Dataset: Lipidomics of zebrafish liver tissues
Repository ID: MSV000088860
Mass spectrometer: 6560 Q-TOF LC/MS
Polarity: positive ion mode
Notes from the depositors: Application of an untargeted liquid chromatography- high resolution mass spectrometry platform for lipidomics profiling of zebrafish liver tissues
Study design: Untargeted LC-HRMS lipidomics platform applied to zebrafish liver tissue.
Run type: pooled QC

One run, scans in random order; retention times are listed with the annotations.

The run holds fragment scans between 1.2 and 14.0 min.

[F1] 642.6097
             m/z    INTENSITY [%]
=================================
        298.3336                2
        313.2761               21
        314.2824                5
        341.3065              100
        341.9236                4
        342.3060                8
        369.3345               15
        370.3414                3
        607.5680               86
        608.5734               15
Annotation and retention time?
Ion formula C39H80NO5+; adduct and structure open. Class: Glycerolipids. Estimated probability 1.00. Elutes at 7.4 min.
Fragment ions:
m/z 313.2761 C22H35N+•
m/z 341.3065 C21H41O3+
m/z 369.3345 C23H45O3+
m/z 607.5680 C39H75O4+ (H2O + NH3 lost)

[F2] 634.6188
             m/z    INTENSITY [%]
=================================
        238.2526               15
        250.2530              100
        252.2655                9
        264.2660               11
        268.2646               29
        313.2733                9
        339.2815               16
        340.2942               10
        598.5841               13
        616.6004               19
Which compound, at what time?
C41H80NO3+; most likely C41H79NO3 as [M+H]+. No structure assigned. Class: Sphingolipids. Estimated probability 0.94. Elutes at 7.1 min.
Fragment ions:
m/z 238.2526 C16H32N+
m/z 250.2530 C17H32N+
m/z 268.2646 C17H34NO+
m/z 313.2733 C19H37O3+
m/z 616.6004 C41H78NO2+ (H2O lost)

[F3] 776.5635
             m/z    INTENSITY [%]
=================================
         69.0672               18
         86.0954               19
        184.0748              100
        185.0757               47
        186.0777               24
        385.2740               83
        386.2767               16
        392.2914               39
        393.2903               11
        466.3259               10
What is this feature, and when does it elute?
Ion formula C45H79NO7P+; adduct and structure open. Class: Glycerophospholipids. Estimated probability 0.99. Elutes at 6.7 min.
Fragment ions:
m/z 86.0954 C5H12N+
m/z 184.0748 C12H10NO+
m/z 385.2740 C25H37O3+
m/z 392.2914 C20H43NO4P+
m/z 466.3259 C23H49NO6P+

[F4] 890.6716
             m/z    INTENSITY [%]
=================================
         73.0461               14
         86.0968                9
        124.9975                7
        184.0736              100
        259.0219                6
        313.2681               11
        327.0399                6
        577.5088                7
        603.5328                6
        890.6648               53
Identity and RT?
PC 44:6, C52H92NO8P, [M+H]+; phosphatidylcholine by its class-specific fragments. Sum composition; the individual chains are not resolved. Elutes at 6.9 min.
Fragment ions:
m/z 86.0968 C5H12N+
m/z 184.0736 C5H15NO4P+
m/z 327.0399 C17H12O5P+
m/z 603.5328 C39H71O4+
m/z 890.6648 precursor

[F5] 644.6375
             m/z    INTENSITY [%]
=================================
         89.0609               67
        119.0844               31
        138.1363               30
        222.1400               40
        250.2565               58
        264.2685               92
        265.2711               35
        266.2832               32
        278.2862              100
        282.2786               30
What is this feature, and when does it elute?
ceramide; Cer 43:2;O2; C43H83NO3; [M+H-H2O]+. Elutes at 7.3 min.
Fragment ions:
m/z 119.0844 C9H11+
m/z 264.2685 C18H34N+
m/z 266.2832 C18H36N+
m/z 282.2786 C18H36NO+

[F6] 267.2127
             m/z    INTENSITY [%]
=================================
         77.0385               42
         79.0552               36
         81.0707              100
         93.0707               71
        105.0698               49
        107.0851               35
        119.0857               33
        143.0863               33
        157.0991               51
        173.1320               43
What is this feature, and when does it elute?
Ion formula C20H27+; adduct and structure open. Estimated probability 1.00. Elutes at 7.2 min.
Fragment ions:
m/z 77.0385 C6H5+ (C14H22 lost)
m/z 81.0707 C6H9+ (C14H18 lost)
m/z 93.0707 C7H9+ (C13H18 lost)
m/z 105.0698 C8H9+ (C12H18 lost)
m/z 107.0851 C8H11+ (C12H16 lost)
m/z 119.0857 C9H11+ (C11H16 lost)
m/z 143.0863 C11H11+ (C9H16 lost)
m/z 173.1320 C13H17+ (C7H10 lost)

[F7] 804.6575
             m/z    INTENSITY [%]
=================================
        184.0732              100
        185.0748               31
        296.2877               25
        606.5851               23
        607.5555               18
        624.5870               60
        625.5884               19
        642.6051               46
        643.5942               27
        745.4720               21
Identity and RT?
phosphatidylcholine; PC 37:0; C45H90NO8P; [M+H]+. Elutes at 6.8 min.
Fragment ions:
m/z 184.0732 C5H15NO4P+

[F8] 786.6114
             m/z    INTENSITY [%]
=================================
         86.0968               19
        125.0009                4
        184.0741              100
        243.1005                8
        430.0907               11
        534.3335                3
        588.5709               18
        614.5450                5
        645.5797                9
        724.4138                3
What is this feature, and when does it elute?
Fragments are those of a phosphatidylcholine. Mass fits PC 36:2, C44H84NO8P, as [M+H]+. Elutes at 6.9 min.
Fragment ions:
m/z 86.0968 C5H12N+
m/z 184.0741 C5H15NO4P+
m/z 588.5709 C39H74NO2+ (C5H11O6P lost)
m/z 645.5797 C42H77O4+ (C2H8NO4P lost)

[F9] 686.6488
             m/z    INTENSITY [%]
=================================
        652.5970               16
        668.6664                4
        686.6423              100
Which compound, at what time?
Lipid Cer 43:1;O2 (C43H85NO3, [M+Na]+); chains and positions are not fixed. This ion alone may not settle the call. Estimated probability 0.92. Elutes at 7.4 min.

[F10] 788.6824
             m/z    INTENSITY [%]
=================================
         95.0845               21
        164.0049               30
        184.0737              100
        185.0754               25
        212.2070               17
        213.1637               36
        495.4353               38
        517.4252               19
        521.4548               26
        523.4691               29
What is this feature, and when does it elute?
[M+NH4]+ of TG 46:4, C49H86O6 (rule-based lipid annotation). Elutes at 7.5 min.
Fragment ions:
m/z 95.0845 C7H11+
m/z 213.1637 C16H21+
m/z 517.4252 C33H57O4+
m/z 521.4548 C33H61O4+
m/z 523.4691 C33H63O4+

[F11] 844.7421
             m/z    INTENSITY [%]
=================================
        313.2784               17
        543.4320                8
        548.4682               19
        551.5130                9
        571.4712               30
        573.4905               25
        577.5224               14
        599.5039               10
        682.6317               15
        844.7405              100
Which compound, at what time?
Ion formula C53H98NO6+; adduct and structure open. Class: Glycerolipids. Estimated probability 0.99. Elutes at 7.8 min.
Fragment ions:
m/z 548.4682 C34H62NO4+
m/z 571.4712 C37H63O4+
m/z 573.4905 C37H65O4+
m/z 599.5039 C39H67O4+
m/z 682.6317 C42H84NO5+ (C11H14O lost)
m/z 844.7405 precursor

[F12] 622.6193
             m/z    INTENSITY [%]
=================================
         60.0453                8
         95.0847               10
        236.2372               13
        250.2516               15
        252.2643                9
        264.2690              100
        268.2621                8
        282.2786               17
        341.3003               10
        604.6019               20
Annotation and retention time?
ceramide; Cer 18:1;O2/22:0; C40H79NO3; [M+H]+. Double-bond positions are not determined. Elutes at 7.2 min.
Fragment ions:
m/z 60.0453 C2H6NO+
m/z 95.0847 C7H11+
m/z 236.2372 C16H30N+
m/z 250.2516 C17H32N+
m/z 264.2690 C18H34N+
m/z 268.2621 C17H34NO+
m/z 282.2786 C18H36NO+
m/z 604.6019 C40H78NO2+ (H2O lost)

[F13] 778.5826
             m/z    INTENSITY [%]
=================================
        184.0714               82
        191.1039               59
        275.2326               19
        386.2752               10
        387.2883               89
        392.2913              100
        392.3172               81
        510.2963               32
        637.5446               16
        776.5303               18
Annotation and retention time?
Ion formula C45H81NO7P+; adduct and structure open. Class: Glycerophospholipids. Estimated probability 0.98. Elutes at 6.8 min.
Fragment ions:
m/z 387.2883 C25H39O3+
m/z 392.2913 C20H43NO4P+
m/z 392.3172 C24H42NO3+
m/z 510.2963 C27H45NO6P+

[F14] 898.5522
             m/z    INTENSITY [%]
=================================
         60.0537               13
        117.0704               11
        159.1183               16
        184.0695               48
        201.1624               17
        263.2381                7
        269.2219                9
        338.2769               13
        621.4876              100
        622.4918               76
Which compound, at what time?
Fragments are those of a phosphatidylinositol. Mass fits PI 38:7, C47H77O13P, as [M+NH4]+. Elutes at 5.2 min.
Fragment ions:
m/z 117.0704 C9H9+
m/z 201.1624 C15H21+
m/z 263.2381 C18H31O+

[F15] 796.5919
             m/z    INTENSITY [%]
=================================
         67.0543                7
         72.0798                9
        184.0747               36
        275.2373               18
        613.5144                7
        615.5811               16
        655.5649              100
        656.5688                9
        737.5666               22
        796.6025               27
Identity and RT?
Ion formula C45H83NO8P+; adduct and structure open. Class: Glycerophospholipids. Estimated probability 1.00. Elutes at 6.8 min.
Fragment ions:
m/z 67.0543 C5H7+
m/z 72.0798 C4H10N+
m/z 184.0747 C12H10NO+
m/z 275.2373 C19H31O+
m/z 613.5144 C40H69O4+ (C5H14NO4P lost)
m/z 655.5649 C43H75O4+ (C2H8NO4P lost)
m/z 737.5666 C43H80NO6P+•

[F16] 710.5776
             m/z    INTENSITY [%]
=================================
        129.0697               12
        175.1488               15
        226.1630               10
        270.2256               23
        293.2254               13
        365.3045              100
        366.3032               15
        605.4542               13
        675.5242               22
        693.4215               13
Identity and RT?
Tentative composition C45H76NO5+. Elutes at 6.7 min.
Fragment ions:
m/z 129.0697 C10H9+
m/z 175.1488 C13H19+
m/z 293.2254 C22H29+
m/z 365.3045 C23H41O3+
